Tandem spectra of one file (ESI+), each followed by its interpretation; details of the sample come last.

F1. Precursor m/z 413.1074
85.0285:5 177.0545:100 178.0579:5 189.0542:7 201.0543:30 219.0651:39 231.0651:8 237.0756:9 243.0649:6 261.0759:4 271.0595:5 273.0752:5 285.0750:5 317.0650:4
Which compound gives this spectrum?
C18H21O11+; most likely C18H20O11 as [M+H]+. No structure assigned. Class: Organooxygen compounds. tR 183 s.
Assigned peaks: m/z 85.0285 C4H5O2+; m/z 177.0545 C10H9O3+; m/z 189.0542 C11H9O3+; m/z 201.0543 C12H9O3+; m/z 219.0651 C12H11O4+ (loss of C6H10O7); m/z 231.0651 C13H11O4+ (loss of C5H10O7); m/z 237.0756 C12H13O5+ (loss of C6H8O6); m/z 243.0649 C14H11O4+ (loss of C4H10O7); m/z 261.0759 C14H13O5+ (loss of C4H8O6); m/z 271.0595 C15H11O5+ (loss of C3H10O6); m/z 273.0752 C15H13O5+ (loss of C3H8O6); m/z 285.0750 C16H13O5+ (loss of C2H8O6); m/z 317.0650 C16H13O7+ (loss of C2H8O4)

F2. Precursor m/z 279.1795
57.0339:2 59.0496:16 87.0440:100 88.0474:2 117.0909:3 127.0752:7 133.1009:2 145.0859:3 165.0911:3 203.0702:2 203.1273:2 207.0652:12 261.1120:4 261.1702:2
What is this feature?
C13H27O6+; most likely C13H26O6 as [M+H]+. No structure assigned. tR 183 s.
Assigned peaks: m/z 59.0496 C3H7O+; m/z 87.0440 C4H7O2+ (loss of C9H20O4); m/z 127.0752 C7H11O2+ (loss of C6H16O4)

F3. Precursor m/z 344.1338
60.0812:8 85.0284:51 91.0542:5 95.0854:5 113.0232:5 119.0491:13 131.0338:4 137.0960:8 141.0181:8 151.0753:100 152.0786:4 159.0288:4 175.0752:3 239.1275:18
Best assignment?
The ion is C15H22NO8+. Class: Organooxygen compounds. tR 181 s.
Assigned peaks: m/z 85.0284 C4H5O2+; m/z 91.0542 C7H7+; m/z 95.0854 C7H11+; m/z 113.0232 C5H5O3+; m/z 119.0491 C8H7O+; m/z 137.0960 C9H13O+; m/z 141.0181 C6H5O4+; m/z 151.0753 C9H11O2+ (loss of C6H11NO6); m/z 239.1275 C13H19O4+ (loss of C2H3NO4)

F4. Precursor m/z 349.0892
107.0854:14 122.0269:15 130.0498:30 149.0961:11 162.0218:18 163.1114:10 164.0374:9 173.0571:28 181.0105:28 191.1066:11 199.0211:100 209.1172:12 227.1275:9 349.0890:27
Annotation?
C15H18NaO8+; most likely C15H18O8 as [M+Na]+. No structure assigned. Class: Organooxygen compounds. tR 182 s.
Assigned peaks: m/z 107.0854 C8H11+; m/z 149.0961 C10H13O+ (loss of C5H5NaO7); m/z 163.1114 C11H15O+ (loss of C4H3NaO7); m/z 173.0571 C9H10NaO2+ (loss of C6H8O6); m/z 181.0105 C6H6NaO5+ (loss of C9H12O3); m/z 191.1066 C12H15O2+ (loss of C3H3NaO6); m/z 199.0211 C6H8NaO6+ (loss of C9H10O2); m/z 209.1172 C12H17O3+ (loss of C3HNaO5); m/z 349.0890 C15H18NaO8+ (precursor)

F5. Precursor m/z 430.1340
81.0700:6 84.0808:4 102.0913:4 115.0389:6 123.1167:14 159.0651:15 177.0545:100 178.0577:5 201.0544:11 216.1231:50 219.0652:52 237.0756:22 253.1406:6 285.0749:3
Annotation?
The ion is C18H24NO11+. tR 184 s.
Assigned peaks: m/z 81.0700 C6H9+; m/z 115.0389 C5H7O3+; m/z 123.1167 C9H15+; m/z 159.0651 C7H11O4+; m/z 177.0545 C10H9O3+; m/z 201.0544 C12H9O3+; m/z 216.1231 C10H18NO4+; m/z 219.0652 C12H11O4+; m/z 237.0756 C12H13O5+ (loss of C6H11NO6)

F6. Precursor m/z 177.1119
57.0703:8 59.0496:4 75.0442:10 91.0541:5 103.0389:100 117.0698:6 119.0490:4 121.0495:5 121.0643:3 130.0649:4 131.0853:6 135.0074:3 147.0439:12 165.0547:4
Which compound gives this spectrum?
C8H17O4+; most likely C8H16O4 as [M+H]+. No structure assigned. tR 182 s.
Assigned peaks: m/z 57.0703 C4H9+ (loss of C4H8O4); m/z 59.0496 C3H7O+ (loss of C5H10O3); m/z 75.0442 C3H7O2+ (loss of C5H10O2); m/z 91.0541 C7H7+ (loss of CH10O4); m/z 103.0389 C4H7O3+ (loss of C4H10O); m/z 121.0495 C4H9O4+ (loss of C4H8)
Chance of each structure for C8H16O4 [M+H]+: (2-butoxyethoxy)acetic acid, CCCCOCCOCC(=O)O, p=0.18; 2-butoxyethyl 2-hydroxyacetate, CCCCOCCOC(=O)CO, p=0.03; other, p=0.79

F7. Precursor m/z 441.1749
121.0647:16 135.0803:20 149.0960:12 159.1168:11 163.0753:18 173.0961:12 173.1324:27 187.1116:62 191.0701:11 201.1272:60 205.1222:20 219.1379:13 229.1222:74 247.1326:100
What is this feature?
C21H29O10+; most likely C21H28O10 as [M+H]+. No structure assigned. tR 180 s.
Assigned peaks: m/z 121.0647 C8H9O+; m/z 135.0803 C9H11O+; m/z 149.0960 C10H13O+; m/z 159.1168 C12H15+; m/z 163.0753 C10H11O2+; m/z 173.0961 C12H13O+; m/z 173.1324 C13H17+; m/z 187.1116 C13H15O+; m/z 191.0701 C11H11O3+; m/z 201.1272 C14H17O+; m/z 205.1222 C13H17O2+; m/z 219.1379 C14H19O2+; m/z 229.1222 C15H17O2+; m/z 247.1326 C15H19O3+ (loss of C6H10O7)

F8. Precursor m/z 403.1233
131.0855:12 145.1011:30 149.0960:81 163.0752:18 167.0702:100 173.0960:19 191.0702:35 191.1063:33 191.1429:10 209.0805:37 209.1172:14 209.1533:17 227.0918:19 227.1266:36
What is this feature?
C17H23O11+; most likely C17H22O11 as [M+H]+. No structure assigned. tR 176 s.
Assigned peaks: m/z 131.0855 C10H11+; m/z 145.1011 C11H13+; m/z 149.0960 C10H13O+; m/z 163.0752 C10H11O2+; m/z 167.0702 C9H11O3+; m/z 173.0960 C12H13O+; m/z 191.0702 C11H11O3+; m/z 191.1063 C12H15O2+; m/z 191.1429 C13H19O+; m/z 209.0805 C11H13O4+ (loss of C6H10O7); m/z 209.1172 C12H17O3+ (loss of C5H6O8); m/z 209.1533 C13H21O2+ (loss of C4H2O9); m/z 227.0918 C11H15O5+ (loss of C6H8O6)

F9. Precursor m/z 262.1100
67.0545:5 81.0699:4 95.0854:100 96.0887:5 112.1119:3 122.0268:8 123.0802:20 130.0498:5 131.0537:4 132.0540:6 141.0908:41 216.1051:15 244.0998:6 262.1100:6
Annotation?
The ion is C11H20NO4S+. Class: Carboxylic acids and derivatives. tR 173 s.
Assigned peaks: m/z 67.0545 C5H7+ (loss of C6H13NO4S); m/z 81.0699 C6H9+ (loss of C5H11NO4S); m/z 95.0854 C7H11+ (loss of C4H9NO4S); m/z 122.0268 C3H8NO2S+ (loss of C8H12O2); m/z 123.0802 C8H11O+ (loss of C3H9NO3S); m/z 130.0498 C5H8NO3+ (loss of C6H12OS); m/z 141.0908 C8H13O2+ (loss of C3H7NO2S); m/z 216.1051 C10H18NO2S+ (loss of CH2O2); m/z 244.0998 C11H18NO3S+ (loss of H2O); m/z 262.1100 C11H20NO4S+ (precursor)

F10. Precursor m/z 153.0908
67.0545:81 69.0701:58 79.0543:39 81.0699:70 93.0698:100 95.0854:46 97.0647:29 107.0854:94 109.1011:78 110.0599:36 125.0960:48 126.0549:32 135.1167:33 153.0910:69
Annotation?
The ion is C9H13O2+. tR 179 s.
Assigned peaks: m/z 67.0545 C5H7+ (loss of C4H6O2); m/z 69.0701 C5H9+ (loss of C4H4O2); m/z 79.0543 C6H7+ (loss of C3H6O2); m/z 81.0699 C6H9+ (loss of C3H4O2); m/z 93.0698 C7H9+ (loss of C2H4O2); m/z 95.0854 C7H11+ (loss of C2H2O2); m/z 97.0647 C6H9O+ (loss of C3H4O); m/z 107.0854 C8H11+ (loss of CH2O2); m/z 109.1011 C8H13+ (loss of CO2); m/z 125.0960 C8H13O+ (loss of CO); m/z 153.0910 C9H13O2+ (precursor)

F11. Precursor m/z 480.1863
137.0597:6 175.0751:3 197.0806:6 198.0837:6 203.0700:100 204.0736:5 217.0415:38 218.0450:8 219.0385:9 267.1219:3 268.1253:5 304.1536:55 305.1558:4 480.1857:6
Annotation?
No confident match or formula. tR 178 s.

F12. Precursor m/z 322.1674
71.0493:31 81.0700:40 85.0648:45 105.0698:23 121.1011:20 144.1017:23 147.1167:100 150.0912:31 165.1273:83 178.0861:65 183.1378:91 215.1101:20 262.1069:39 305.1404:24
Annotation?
C14H28NO5S+; most likely C14H27NO5S as [M+H]+. No structure assigned. Class: Carboxylic acids and derivatives. tR 174 s.
Assigned peaks: m/z 71.0493 C4H7O+; m/z 81.0700 C6H9+; m/z 85.0648 C5H9O+; m/z 105.0698 C8H9+; m/z 121.1011 C9H13+; m/z 144.1017 C7H14NO2+ (loss of C7H14O3S); m/z 147.1167 C11H15+ (loss of C3H13NO5S); m/z 150.0912 C9H12NO+ (loss of C5H16O4S); m/z 165.1273 C11H17O+ (loss of C3H11NO4S); m/z 183.1378 C11H19O2+ (loss of C3H9NO3S); m/z 215.1101 C11H19O2S+ (loss of C3H9NO3); m/z 305.1404 C14H25O5S+ (loss of NH3)

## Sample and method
Source: Homo sapiens
Instrument: Q Exactive
Preparation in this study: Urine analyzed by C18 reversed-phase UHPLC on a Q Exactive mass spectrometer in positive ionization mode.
Study design: Urine metabolomics of children and adolescents comparing healthy participants with those with type 1 diabetes. Untargeted LC-MS/MS profiling of urine samples, with solvent blanks, washes and standard mixes as controls.
Clinical group: healthy
Method: C18 RP-UHPLC positive mode, Q Exactive
Material: urine
Data set: SEED Grants - - Urine
Tags: GNPS, Urine, SEED Grants, Metabolomics
